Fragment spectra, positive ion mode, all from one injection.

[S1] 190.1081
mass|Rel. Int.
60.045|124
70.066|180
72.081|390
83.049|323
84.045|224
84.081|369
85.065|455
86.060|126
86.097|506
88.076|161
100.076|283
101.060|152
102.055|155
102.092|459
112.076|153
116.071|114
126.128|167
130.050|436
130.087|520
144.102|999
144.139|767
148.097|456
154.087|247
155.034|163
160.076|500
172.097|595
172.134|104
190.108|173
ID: The ion is C8H16NO4+. Likely class: Carboxylic acids and derivatives. Retention time: 0.5 min.
Peak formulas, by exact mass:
m/z 60.045 C2H6NO+ loss of C6H10O3
m/z 70.066 C4H8N+ loss of C4H8O4
m/z 72.081 C4H10N+ loss of C4H6O4
m/z 83.049 C5H7O+ loss of C3H9NO3
m/z 84.045 C4H6NO+ loss of C4H10O3
m/z 84.081 C5H10N+ loss of C3H6O4
m/z 85.065 C5H9O+ loss of C3H7NO3
m/z 86.060 C4H8NO+ loss of C4H8O3
m/z 86.097 C5H12N+ loss of C3H4O4
m/z 88.076 C4H10NO+ loss of C4H6O3
m/z 100.076 C5H10NO+ loss of C3H6O3
m/z 101.060 C5H9O2+ loss of C3H7NO2
m/z 102.055 C4H8NO2+ loss of C4H8O2
m/z 102.092 C5H12NO+ loss of C3H4O3
m/z 112.076 C6H10NO+ loss of C2H6O3
m/z 116.071 C5H10NO2+ loss of C3H6O2
m/z 130.050 C5H8NO3+ loss of C3H8O
m/z 130.087 C6H12NO2+ loss of C2H4O2
m/z 144.102 C7H14NO2+ loss of CH2O2
m/z 148.097 C6H14NO3+ loss of C2H2O
m/z 154.087 C8H12NO2+ loss of 2 H2O
m/z 172.097 C8H14NO3+ loss of H2O
m/z 190.108 C8H16NO4+ precursor

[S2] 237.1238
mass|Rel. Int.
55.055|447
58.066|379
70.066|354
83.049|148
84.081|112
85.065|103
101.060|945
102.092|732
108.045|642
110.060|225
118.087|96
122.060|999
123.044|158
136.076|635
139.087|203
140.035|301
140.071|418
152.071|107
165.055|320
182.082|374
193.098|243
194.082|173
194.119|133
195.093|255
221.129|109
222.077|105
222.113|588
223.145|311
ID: Tentative composition C12H17N2O3+. Retention time: 0.5 min.
Peak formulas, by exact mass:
m/z 55.055 C4H7+ loss of C8H10N2O3
m/z 58.066 C3H8N+ loss of C9H9NO3
m/z 70.066 C4H8N+ loss of C8H9NO3
m/z 83.049 C5H7O+ loss of C7H10N2O2
m/z 84.081 C5H10N+ loss of C7H7NO3
m/z 85.065 C5H9O+ loss of C7H8N2O2
m/z 101.060 C5H9O2+ loss of C7H8N2O
m/z 102.092 C5H12NO+ loss of C7H5NO2
m/z 108.045 C6H6NO+ loss of C6H11NO2
m/z 110.060 C6H8NO+ loss of C6H9NO2
m/z 118.087 C5H12NO2+ loss of C7H5NO
m/z 122.060 C7H8NO+ loss of C5H9NO2
m/z 123.044 C7H7O2+ loss of C5H10N2O
m/z 136.076 C8H10NO+ loss of C4H7NO2
m/z 139.087 C7H11N2O+ loss of C5H6O2
m/z 140.035 C6H6NO3+ loss of C6H11N
m/z 140.071 C7H10NO2+ loss of C5H7NO
m/z 152.071 C8H10NO2+ loss of C4H7NO
m/z 165.055 C9H9O3+ loss of C3H8N2
m/z 182.082 C9H12NO3+ loss of C3H5N
m/z 193.098 C10H13N2O2+ loss of C2H4O
m/z 194.082 C10H12NO3+ loss of C2H5N
m/z 194.119 C11H16NO2+ loss of HNCO

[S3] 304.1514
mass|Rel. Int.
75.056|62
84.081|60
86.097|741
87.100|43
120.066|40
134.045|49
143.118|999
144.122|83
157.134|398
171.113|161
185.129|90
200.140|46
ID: C12H22N3O6+; most likely C12H21N3O6 as [M+H]+. No structure assigned. Retention time: 0.5 min.
Structure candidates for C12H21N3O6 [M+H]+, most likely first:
10% Gly-Ile-Asp, CCC(C)C(NC(=O)CN)C(=O)NC(CC(=O)O)C(=O)O
6% Gly-Leu-Asp, CC(C)CC(NC(=O)CN)C(=O)NC(CC(=O)O)C(=O)O
84% something else
Peak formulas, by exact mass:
m/z 75.056 C2H7N2O+
m/z 84.081 C5H10N+
m/z 86.097 C5H12N+
m/z 120.066 C4H10NO3+ loss of C8H12N2O3
m/z 134.045 C4H8NO4+ loss of C8H14N2O2
m/z 143.118 C7H15N2O+ loss of C5H7NO5
m/z 157.134 C8H17N2O+ loss of C4H5NO5
m/z 171.113 C8H15N2O2+ loss of C4H7NO4
m/z 185.129 C9H17N2O2+ loss of C3H5NO4
m/z 200.140 C9H18N3O2+ loss of C3H4O4

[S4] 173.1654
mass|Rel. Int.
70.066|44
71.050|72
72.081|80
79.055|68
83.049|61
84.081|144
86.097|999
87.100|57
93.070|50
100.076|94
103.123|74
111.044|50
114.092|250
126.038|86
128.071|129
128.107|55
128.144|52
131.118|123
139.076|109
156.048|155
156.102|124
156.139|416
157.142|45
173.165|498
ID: C9H21N2O+; most likely C9H20N2O as [M+H]+. No structure assigned. Likely class: Carboximidic acids and derivatives. Retention time: 0.5 min.
Peak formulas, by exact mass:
m/z 70.066 C4H8N+ loss of C5H13NO
m/z 71.050 C4H7O+ loss of C5H14N2
m/z 72.081 C4H10N+ loss of C5H11NO
m/z 79.055 C6H7+ loss of C3H14N2O
m/z 83.049 C5H7O+ loss of C4H14N2
m/z 84.081 C5H10N+ loss of C4H11NO
m/z 86.097 C5H12N+ loss of C4H9NO
m/z 93.070 C7H9+ loss of C2H12N2O
m/z 100.076 C5H10NO+ loss of C4H11N
m/z 103.123 C5H15N2+ loss of C4H6O
m/z 114.092 C6H12NO+ loss of C3H9N
m/z 128.107 C7H14NO+ loss of C2H7N
m/z 128.144 C8H18N+ loss of CH3NO
m/z 131.118 C6H15N2O+ loss of C3H6
m/z 156.139 C9H18NO+ loss of NH3
m/z 173.165 C9H21N2O+ precursor

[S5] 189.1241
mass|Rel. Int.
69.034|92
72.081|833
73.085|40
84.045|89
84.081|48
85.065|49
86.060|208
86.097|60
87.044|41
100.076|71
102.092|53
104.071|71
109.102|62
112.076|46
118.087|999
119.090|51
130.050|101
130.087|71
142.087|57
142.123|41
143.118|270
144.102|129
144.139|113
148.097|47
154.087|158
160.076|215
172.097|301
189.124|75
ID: C8H17N2O3+; most likely C8H16N2O3 as [M+H]+. No structure assigned. Retention time: 0.5 min.
Peak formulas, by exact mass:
m/z 69.034 C4H5O+ loss of C4H12N2O2
m/z 72.081 C4H10N+ loss of C4H7NO3
m/z 84.045 C4H6NO+ loss of C4H11NO2
m/z 84.081 C5H10N+ loss of C3H7NO3
m/z 85.065 C5H9O+ loss of C3H8N2O2
m/z 86.060 C4H8NO+ loss of C4H9NO2
m/z 86.097 C5H12N+ loss of C3H5NO3
m/z 87.044 C4H7O2+ loss of C4H10N2O
m/z 100.076 C5H10NO+ loss of C3H7NO2
m/z 102.092 C5H12NO+ loss of C3H5NO2
m/z 104.071 C4H10NO2+ loss of C4H7NO
m/z 112.076 C6H10NO+ loss of C2H7NO2
m/z 118.087 C5H12NO2+ loss of C3H5NO
m/z 130.050 C5H8NO3+ loss of C3H9N
m/z 130.087 C6H12NO2+ loss of C2H5NO
m/z 142.087 C7H12NO2+ loss of CH5NO
m/z 143.118 C7H15N2O+ loss of CH2O2
m/z 144.102 C7H14NO2+ loss of CH3NO
m/z 148.097 C6H14NO3+ loss of C2H3N
m/z 154.087 C8H12NO2+ loss of H2O + NH3
m/z 172.097 C8H14NO3+ loss of NH3
m/z 189.124 C8H17N2O3+ precursor

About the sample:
Source: Homo sapiens
Mass spectrometer: Q Exactive
Extract: methanol-water (1:1)
Material form: lyophilized
Material: feces
Treatment: vegan diet
Method: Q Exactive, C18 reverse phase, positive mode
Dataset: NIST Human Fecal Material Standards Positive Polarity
